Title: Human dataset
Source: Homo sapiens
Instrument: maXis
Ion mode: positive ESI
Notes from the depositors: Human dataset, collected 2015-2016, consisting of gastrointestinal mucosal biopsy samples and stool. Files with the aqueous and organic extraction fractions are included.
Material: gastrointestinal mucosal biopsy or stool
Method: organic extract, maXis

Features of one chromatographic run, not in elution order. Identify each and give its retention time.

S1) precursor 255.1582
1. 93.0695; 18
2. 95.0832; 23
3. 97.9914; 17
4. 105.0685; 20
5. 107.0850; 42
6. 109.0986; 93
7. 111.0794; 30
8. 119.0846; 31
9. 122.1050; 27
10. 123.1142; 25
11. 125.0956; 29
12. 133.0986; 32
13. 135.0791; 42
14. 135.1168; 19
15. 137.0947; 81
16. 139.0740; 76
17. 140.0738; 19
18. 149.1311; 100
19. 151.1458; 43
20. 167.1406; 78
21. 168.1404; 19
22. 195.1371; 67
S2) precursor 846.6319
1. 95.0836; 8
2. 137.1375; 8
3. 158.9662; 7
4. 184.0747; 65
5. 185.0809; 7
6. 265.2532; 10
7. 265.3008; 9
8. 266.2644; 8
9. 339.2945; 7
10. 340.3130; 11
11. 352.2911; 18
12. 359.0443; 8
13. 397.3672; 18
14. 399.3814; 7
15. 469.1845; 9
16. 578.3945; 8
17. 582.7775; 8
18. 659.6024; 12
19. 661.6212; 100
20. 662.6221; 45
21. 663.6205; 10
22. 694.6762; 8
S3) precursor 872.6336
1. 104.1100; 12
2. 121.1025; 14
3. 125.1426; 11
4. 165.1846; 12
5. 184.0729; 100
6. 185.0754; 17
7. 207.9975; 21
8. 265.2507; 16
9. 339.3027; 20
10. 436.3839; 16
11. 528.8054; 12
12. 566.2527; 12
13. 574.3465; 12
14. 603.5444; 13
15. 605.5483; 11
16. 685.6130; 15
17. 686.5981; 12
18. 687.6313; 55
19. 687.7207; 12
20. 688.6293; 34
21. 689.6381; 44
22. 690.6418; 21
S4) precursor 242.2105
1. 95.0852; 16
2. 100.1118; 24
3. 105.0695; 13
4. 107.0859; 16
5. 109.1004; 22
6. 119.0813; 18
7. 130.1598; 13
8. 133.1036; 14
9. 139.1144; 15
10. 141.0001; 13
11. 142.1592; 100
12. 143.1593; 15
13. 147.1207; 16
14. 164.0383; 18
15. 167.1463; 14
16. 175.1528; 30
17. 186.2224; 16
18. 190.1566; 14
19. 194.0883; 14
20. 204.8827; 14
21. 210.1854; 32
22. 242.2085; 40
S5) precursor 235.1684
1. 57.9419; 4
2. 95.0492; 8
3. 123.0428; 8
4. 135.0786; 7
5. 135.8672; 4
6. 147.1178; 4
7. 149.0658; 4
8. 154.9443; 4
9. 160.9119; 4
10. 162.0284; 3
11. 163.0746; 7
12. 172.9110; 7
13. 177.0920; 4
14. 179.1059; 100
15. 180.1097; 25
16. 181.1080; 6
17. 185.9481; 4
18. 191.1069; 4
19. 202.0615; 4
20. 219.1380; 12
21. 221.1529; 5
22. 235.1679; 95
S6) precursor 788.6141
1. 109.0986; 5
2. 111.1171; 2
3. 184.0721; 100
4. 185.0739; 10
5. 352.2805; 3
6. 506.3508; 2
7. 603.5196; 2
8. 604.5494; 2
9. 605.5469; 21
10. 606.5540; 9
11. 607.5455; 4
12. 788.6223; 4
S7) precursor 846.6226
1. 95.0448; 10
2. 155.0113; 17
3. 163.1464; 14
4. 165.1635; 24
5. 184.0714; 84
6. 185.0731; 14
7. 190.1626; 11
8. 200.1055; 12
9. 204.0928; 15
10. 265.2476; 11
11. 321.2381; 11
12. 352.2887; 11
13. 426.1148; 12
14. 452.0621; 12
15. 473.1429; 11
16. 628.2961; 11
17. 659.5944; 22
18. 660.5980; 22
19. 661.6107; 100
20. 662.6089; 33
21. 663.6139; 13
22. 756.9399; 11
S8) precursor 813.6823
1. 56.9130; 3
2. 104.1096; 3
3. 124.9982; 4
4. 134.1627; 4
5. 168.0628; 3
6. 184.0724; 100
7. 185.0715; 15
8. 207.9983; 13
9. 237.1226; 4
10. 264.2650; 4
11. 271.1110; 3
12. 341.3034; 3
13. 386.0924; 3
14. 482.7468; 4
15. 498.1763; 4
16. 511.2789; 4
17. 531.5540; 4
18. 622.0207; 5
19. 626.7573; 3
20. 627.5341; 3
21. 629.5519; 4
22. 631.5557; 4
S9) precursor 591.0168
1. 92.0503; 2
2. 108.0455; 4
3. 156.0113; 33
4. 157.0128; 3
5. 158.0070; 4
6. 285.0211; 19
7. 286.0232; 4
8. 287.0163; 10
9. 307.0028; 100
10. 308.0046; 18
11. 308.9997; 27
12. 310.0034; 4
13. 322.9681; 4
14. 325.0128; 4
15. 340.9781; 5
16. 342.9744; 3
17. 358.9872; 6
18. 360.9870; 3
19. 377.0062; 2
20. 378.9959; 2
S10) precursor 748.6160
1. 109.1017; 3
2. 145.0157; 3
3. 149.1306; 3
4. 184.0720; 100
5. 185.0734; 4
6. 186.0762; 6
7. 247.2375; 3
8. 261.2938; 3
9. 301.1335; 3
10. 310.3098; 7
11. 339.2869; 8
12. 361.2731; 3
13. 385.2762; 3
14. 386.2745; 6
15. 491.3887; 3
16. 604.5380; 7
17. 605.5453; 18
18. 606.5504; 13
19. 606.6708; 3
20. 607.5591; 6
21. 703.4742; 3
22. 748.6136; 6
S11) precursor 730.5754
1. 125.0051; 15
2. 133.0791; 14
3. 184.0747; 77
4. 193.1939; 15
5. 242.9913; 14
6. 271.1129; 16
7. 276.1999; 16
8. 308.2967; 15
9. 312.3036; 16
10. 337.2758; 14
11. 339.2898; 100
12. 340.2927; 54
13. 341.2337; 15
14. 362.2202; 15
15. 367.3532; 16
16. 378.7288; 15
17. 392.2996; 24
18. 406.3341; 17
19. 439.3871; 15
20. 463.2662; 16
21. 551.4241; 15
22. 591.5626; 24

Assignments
S1 (255.1582): The ion is C14H23O4+. (p = 1.00). Retention 3.99 min.
S2 (846.6319): Level 3: PC O-42:7 | C50H88NO7P | [M+H]+. Retention 9.02 min.
S3 (872.6336): [M+H]+ of PS 42:2, C48H90NO10P (rule-based lipid annotation). Retention 10.87 min.
S4 (242.2105): The ion is C14H28NO2+. Retention 3.80 min.
S5 (235.1684): Ion C15H23O2+, likely [M+H]+ of C15H22O2; structure open. Retention 6.07 min.
S6 (788.6141): Level 3: PC 36:1 | C44H86NO8P | [M+H]+. Retention 7.28 min.
S7 (846.6226): Level 3: PS 40:1 | C46H88NO10P | [M+H]+. Only the total of carbons and double bonds is known. Retention 7.82 min.
S8 (813.6823): [M+H]+ of SM 42:2;O2, C47H93N2O6P (rule-based lipid annotation). Sum composition; the individual chains are not resolved. Retention 6.32 min.
S9 (591.0168): The ion is C20H18Cl2N8NaO4S2+. Class: Benzene and substituted derivatives. (p = 0.97). Retention 2.72 min.
S10 (748.6160): [M+H]+ of PC O-34:0, C42H86NO7P (rule-based lipid annotation). Retention 12.17 min.
S11 (730.5754): Best ion formula, uncertain: C41H81NO7P+. Class: Glycerophospholipids. (p = 0.57). Retention 10.50 min.
